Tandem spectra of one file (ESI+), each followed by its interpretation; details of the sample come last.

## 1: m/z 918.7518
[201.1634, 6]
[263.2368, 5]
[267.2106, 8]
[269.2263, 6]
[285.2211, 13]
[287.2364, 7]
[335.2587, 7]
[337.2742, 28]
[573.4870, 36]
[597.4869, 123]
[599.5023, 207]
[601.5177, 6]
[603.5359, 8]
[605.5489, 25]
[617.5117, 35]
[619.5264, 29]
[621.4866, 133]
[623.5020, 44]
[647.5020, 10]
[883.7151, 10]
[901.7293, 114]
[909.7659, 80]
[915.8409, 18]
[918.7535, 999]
[M+NH4]+ of TG 56:9, C59H96O6 (rule-based lipid annotation). Observed at 587 s.
Peak formulas, by exact mass: 918.7535 precursor; 901.7293 C59H97O6+; 883.7151 C59H95O5+; 647.5020 C43H67O4+; 623.5020 C41H67O4+; 621.4866 C41H65O4+; 617.5117 C39H69O5+; 605.5489 C39H73O4+; 599.5023 C39H67O4+; 597.4869 C39H65O4+; 573.4870 C37H65O4+; 337.2742 C21H37O3+; 285.2211 C20H29O+

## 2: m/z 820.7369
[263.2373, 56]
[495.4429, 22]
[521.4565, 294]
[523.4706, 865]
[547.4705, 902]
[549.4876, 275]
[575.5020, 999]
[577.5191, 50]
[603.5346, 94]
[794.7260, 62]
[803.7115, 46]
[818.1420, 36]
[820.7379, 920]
[M+NH4]+ of TG 48:2, C51H94O6 (rule-based lipid annotation). Observed at 603 s.
Peak formulas, by exact mass: 820.7379 precursor; 803.7115 C51H95O6+; 794.7260 C49H96NO6+; 603.5346 C39H71O4+; 577.5191 C37H69O4+; 575.5020 C37H67O4+; 549.4876 C35H65O4+; 547.4705 C35H63O4+; 523.4706 C33H63O4+; 521.4565 C33H61O4+; 263.2373 C18H31O+

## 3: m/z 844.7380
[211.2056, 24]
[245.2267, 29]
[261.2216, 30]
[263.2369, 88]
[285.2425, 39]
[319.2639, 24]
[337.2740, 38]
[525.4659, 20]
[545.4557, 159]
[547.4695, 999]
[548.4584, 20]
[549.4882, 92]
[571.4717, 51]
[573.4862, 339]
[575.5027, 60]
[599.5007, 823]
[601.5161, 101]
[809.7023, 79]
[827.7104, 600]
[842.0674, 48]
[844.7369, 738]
Level 3: TG 50:4 | C53H94O6 | [M+NH4]+. Observed at 593 s.
Peak formulas, by exact mass: 844.7369 precursor; 827.7104 C53H95O6+; 809.7023 C53H93O5+; 601.5161 C39H69O4+; 599.5007 C39H67O4+; 575.5027 C37H67O4+; 573.4862 C37H65O4+; 571.4717 C37H63O4+; 549.4882 C35H65O4+; 547.4695 C35H63O4+; 545.4557 C35H61O4+; 263.2369 C18H31O+

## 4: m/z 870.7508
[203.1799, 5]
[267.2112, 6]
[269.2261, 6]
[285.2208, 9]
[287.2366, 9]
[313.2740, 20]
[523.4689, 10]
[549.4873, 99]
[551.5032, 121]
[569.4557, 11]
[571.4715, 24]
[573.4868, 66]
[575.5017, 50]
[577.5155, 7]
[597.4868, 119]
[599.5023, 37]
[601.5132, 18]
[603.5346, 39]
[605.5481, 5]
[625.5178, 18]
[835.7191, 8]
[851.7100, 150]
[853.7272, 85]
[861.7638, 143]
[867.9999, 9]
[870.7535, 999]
Level 3: TG 52:5 | C55H96O6 | [M+NH4]+. Observed at 607 s.
Peak formulas, by exact mass: 870.7535 precursor; 853.7272 C55H97O6+; 835.7191 C55H95O5+; 625.5178 C41H69O4+; 603.5346 C39H71O4+; 599.5023 C39H67O4+; 597.4868 C39H65O4+; 575.5017 C37H67O4+; 573.4868 C37H65O4+; 571.4715 C37H63O4+; 569.4557 C37H61O4+; 551.5032 C35H67O4+; 549.4873 C35H65O4+; 313.2740 C19H37O3+; 287.2366 C20H31O+; 285.2208 C20H29O+

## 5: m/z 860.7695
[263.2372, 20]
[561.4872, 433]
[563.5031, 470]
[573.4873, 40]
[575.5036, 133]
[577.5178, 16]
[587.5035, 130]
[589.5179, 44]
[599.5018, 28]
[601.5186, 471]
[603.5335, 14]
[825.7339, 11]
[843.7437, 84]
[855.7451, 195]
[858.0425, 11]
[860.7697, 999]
triacylglycerol; TG 51:3; C54H98O6; [M+NH4]+. Observed at 613 s.
Peak formulas, by exact mass: 860.7697 precursor; 843.7437 C54H99O6+; 601.5186 C39H69O4+; 589.5179 C38H69O4+; 587.5035 C38H67O4+; 575.5036 C37H67O4+; 573.4873 C37H65O4+; 563.5031 C36H67O4+; 561.4872 C36H65O4+; 263.2372 C18H31O+

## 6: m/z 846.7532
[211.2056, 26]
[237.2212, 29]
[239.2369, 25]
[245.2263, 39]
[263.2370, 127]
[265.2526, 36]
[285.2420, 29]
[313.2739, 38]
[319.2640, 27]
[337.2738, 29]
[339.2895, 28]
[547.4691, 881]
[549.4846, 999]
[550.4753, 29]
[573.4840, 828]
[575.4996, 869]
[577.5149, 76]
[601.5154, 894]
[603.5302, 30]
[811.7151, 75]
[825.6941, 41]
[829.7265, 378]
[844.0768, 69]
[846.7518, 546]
Level 3: TG 50:3 | C53H96O6 | [M+NH4]+. Observed at 606 s.
Peak formulas, by exact mass: 846.7518 precursor; 829.7265 C53H97O6+; 811.7151 C53H95O5+; 263.2370 C18H31O+

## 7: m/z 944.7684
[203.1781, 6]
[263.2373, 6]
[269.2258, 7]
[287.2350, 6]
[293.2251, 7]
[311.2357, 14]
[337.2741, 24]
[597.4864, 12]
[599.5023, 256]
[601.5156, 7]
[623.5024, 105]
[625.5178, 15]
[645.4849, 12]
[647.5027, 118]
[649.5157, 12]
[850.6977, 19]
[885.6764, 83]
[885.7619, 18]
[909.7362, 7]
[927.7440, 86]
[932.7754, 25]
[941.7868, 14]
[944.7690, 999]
[M+NH4]+ of TG 58:10, C61H98O6 (rule-based lipid annotation). Observed at 594 s.
Peak formulas, by exact mass: 944.7690 precursor; 927.7440 C61H99O6+; 850.6977 C54H92NO6+; 649.5157 C43H69O4+; 647.5027 C43H67O4+; 645.4849 C43H65O4+; 625.5178 C41H69O4+; 623.5024 C41H67O4+; 599.5023 C39H67O4+; 597.4864 C39H65O4+; 337.2741 C21H37O3+; 311.2357 C22H31O+

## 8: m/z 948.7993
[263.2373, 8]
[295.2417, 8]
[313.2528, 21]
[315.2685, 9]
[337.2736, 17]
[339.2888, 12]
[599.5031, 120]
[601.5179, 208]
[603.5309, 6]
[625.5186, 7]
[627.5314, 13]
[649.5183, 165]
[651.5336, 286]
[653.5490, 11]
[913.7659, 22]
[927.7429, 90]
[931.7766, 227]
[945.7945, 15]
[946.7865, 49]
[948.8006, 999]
Level 3: TG 58:8 | C61H102O6 | [M+NH4]+. Only the total of carbons and double bonds is known. Observed at 610 s.
Peak formulas, by exact mass: 948.8006 precursor; 931.7766 C61H103O6+; 913.7659 C61H101O5+; 651.5336 C43H71O4+; 649.5183 C43H69O4+; 601.5179 C39H69O4+; 599.5031 C39H67O4+; 339.2888 C21H39O3+; 337.2736 C21H37O3+; 313.2528 C22H33O+

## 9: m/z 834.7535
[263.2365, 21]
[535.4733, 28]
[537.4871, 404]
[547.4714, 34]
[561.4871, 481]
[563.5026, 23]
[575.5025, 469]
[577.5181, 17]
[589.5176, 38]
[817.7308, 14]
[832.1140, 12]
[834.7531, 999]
Lipid: TG 49:2 (C52H96O6, [M+NH4]+). Observed at 613 s.
Peak formulas, by exact mass: 834.7531 precursor; 589.5176 C38H69O4+; 575.5025 C37H67O4+; 563.5026 C36H67O4+; 561.4871 C36H65O4+; 547.4714 C35H63O4+; 537.4871 C34H65O4+; 535.4733 C34H63O4+; 263.2365 C18H31O+

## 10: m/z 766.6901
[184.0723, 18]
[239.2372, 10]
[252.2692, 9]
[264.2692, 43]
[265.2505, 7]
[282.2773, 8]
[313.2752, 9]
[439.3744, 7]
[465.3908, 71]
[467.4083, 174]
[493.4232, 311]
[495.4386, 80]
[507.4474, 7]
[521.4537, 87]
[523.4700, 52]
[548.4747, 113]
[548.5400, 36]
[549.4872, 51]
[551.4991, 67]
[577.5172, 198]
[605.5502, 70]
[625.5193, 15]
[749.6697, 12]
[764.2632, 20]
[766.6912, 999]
Lipid: TG 44:1 (C47H88O6, [M+NH4]+). Observed at 588 s.
Peak formulas, by exact mass: 766.6912 precursor; 605.5502 C39H73O4+; 577.5172 C37H69O4+; 549.4872 C35H65O4+; 548.5400 C36H70NO2+; 523.4700 C33H63O4+; 495.4386 C31H59O4+; 493.4232 C31H57O4+; 467.4083 C29H55O4+; 264.2692 C18H34N+

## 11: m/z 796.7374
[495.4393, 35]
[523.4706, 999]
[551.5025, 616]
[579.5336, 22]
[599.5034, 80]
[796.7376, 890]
[M+NH4]+ of TG 46:0, C49H94O6 (rule-based lipid annotation). Observed at 616 s.
Peak formulas, by exact mass: 796.7376 precursor; 551.5025 C35H67O4+; 523.4706 C33H63O4+

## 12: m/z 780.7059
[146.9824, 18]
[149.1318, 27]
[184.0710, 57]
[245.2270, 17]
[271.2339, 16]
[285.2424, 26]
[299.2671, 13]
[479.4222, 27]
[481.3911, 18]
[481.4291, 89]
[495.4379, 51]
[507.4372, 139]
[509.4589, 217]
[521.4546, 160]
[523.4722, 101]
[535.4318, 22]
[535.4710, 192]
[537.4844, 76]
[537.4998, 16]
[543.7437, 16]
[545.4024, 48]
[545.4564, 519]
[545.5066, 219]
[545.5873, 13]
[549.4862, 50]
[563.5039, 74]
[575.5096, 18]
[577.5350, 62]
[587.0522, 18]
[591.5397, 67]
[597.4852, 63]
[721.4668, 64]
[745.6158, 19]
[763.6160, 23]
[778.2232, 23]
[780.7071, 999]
triacylglycerol; TG 45:1; C48H90O6; [M+NH4]+. Observed at 595 s.
Peak formulas, by exact mass: 780.7071 precursor; 563.5039 C36H67O4+; 549.4862 C35H65O4+; 535.4710 C34H63O4+; 523.4722 C33H63O4+; 521.4546 C33H61O4+; 509.4589 C32H61O4+; 285.2424 C17H33O3+; 149.1318 C11H17+

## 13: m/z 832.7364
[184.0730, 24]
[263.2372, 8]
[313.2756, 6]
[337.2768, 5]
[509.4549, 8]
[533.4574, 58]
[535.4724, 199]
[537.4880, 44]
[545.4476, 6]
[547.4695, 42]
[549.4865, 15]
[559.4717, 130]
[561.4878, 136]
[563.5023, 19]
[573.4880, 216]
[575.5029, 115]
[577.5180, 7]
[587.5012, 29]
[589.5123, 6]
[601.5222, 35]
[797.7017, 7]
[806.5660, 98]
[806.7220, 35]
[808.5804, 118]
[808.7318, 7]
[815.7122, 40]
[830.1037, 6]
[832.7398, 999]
triacylglycerol; TG 49:3; C52H94O6; [M+NH4]+. Observed at 601 s.
Peak formulas, by exact mass: 832.7398 precursor; 815.7122 C52H95O6+; 806.7220 C50H96NO6+; 601.5222 C39H69O4+; 587.5012 C38H67O4+; 575.5029 C37H67O4+; 573.4880 C37H65O4+; 563.5023 C36H67O4+; 561.4878 C36H65O4+; 559.4717 C36H63O4+; 549.4865 C35H65O4+; 547.4695 C35H63O4+; 537.4880 C34H65O4+; 535.4724 C34H63O4+; 533.4574 C34H61O4+

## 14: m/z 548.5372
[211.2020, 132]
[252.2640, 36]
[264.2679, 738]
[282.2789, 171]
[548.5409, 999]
The ion is C36H70NO2+. Class: Sphingolipids. Confidence 0.99. Observed at 588 s.
Peak formulas, by exact mass: 548.5409 precursor; 282.2789 C18H36NO+; 264.2679 C18H34N+

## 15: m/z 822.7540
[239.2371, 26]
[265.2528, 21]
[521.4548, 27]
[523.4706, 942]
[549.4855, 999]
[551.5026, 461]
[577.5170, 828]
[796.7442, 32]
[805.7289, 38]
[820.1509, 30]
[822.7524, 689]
[M+NH4]+ of TG 48:1, C51H96O6 (rule-based lipid annotation). Observed at 616 s.
Peak formulas, by exact mass: 822.7524 precursor; 577.5170 C37H69O4+; 551.5026 C35H67O4+; 549.4855 C35H65O4+; 523.4706 C33H63O4+

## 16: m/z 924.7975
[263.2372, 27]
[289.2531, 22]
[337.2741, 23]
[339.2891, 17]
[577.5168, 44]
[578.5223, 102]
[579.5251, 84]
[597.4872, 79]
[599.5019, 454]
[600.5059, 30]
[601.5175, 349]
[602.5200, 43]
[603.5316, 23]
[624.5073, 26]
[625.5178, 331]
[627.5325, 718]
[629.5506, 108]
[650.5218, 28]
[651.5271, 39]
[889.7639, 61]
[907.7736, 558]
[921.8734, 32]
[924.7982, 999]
Level 3: TG 56:6 | C59H102O6 | [M+NH4]+. Observed at 615 s.
Peak formulas, by exact mass: 924.7982 precursor; 907.7736 C59H103O6+; 889.7639 C59H101O5+; 629.5506 C41H73O4+; 627.5325 C41H71O4+; 625.5178 C41H69O4+; 601.5175 C39H69O4+; 599.5019 C39H67O4+; 597.4872 C39H65O4+; 577.5168 C37H69O4+

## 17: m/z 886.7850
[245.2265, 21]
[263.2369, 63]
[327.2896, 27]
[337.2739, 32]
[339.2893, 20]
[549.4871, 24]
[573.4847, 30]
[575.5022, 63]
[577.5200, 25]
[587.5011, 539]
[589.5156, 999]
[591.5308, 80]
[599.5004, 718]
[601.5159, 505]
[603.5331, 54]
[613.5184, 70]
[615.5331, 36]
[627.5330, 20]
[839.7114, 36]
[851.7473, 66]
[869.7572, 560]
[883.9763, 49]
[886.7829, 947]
Lipid: TG 53:4 (C56H100O6, [M+NH4]+). Observed at 616 s.
Peak formulas, by exact mass: 886.7829 precursor; 869.7572 C56H101O6+; 851.7473 C56H99O5+; 613.5184 C40H69O4+; 603.5331 C39H71O4+; 601.5159 C39H69O4+; 599.5004 C39H67O4+; 587.5011 C38H67O4+; 575.5022 C37H67O4+; 263.2369 C18H31O+

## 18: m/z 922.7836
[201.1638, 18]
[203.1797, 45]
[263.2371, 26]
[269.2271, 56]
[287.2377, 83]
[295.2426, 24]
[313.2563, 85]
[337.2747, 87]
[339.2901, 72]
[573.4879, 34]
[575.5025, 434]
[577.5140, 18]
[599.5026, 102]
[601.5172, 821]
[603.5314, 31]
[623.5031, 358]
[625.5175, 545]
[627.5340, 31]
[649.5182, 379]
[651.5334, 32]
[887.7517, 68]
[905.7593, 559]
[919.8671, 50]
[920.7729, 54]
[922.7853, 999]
Lipid: TG 56:7 (C59H100O6, [M+NH4]+). Observed at 607 s.
Peak formulas, by exact mass: 922.7853 precursor; 905.7593 C59H101O6+; 887.7517 C59H99O5+; 649.5182 C43H69O4+; 625.5175 C41H69O4+; 623.5031 C41H67O4+; 601.5172 C39H69O4+; 599.5026 C39H67O4+; 575.5025 C37H67O4+; 573.4879 C37H65O4+; 339.2901 C21H39O3+; 337.2747 C21H37O3+; 287.2377 C20H31O+; 269.2271 C20H29+; 203.1797 C15H23+

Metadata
Source: Rattus norvegicus
Preparation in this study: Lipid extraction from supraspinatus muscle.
Sample: material: supraspinatus muscle; setting: right shoulder; health: rotator cuff tear; time: 0 days after surgery
Title: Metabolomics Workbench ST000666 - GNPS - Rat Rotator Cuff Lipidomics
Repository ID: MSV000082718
